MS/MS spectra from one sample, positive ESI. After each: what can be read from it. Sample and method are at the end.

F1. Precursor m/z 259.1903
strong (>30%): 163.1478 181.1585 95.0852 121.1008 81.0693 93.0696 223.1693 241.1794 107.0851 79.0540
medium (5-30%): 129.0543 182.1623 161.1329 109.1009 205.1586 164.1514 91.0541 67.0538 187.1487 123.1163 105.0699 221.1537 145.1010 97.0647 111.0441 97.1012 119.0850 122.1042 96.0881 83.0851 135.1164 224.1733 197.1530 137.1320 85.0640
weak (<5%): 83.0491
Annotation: Assigned ions: 181.1585 C12H21O+, 163.1478 C12H19+, 121.1008 C9H13+, 95.0852 C7H11+. The ion is C14H27O4+. (p = 1.00). Retention 7.3 min.

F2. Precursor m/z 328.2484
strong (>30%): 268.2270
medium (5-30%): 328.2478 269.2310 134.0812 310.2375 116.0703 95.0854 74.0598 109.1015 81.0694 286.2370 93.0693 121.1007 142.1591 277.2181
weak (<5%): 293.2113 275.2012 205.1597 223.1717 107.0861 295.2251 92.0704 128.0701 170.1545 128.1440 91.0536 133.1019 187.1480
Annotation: The ion is C18H34NO4+. (p = 0.99). Retention 7.6 min.

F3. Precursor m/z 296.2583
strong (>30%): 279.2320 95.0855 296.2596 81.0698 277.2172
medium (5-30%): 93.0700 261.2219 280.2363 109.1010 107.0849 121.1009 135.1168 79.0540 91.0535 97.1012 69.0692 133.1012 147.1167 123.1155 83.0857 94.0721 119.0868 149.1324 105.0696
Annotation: The ion is C18H34NO2+. (p = 1.00). Retention 8.5 min.

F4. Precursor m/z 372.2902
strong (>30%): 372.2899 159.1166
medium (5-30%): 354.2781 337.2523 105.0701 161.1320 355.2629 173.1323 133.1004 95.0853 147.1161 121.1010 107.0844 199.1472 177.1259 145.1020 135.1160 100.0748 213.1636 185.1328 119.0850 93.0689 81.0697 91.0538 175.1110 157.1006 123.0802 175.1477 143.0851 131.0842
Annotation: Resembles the [M+H-2H2O]+ spectrum of Muricholic acid (CC(CCC(=O)O)C1CCC2C3C(O)C(O)C4CC(O)CCC4(C)C3CCC12C, m/z 373.2737); the precursor differs by +HN -O. That gives C24H38NO2+. Suggests O replaced by NH (such as acid to amide). The formula is firmer than the structure. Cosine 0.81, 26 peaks. Retention 8.5 min.

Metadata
Acquired on: impact II
Sample metadata: run type: blank; method: positive mode, impact II
Study: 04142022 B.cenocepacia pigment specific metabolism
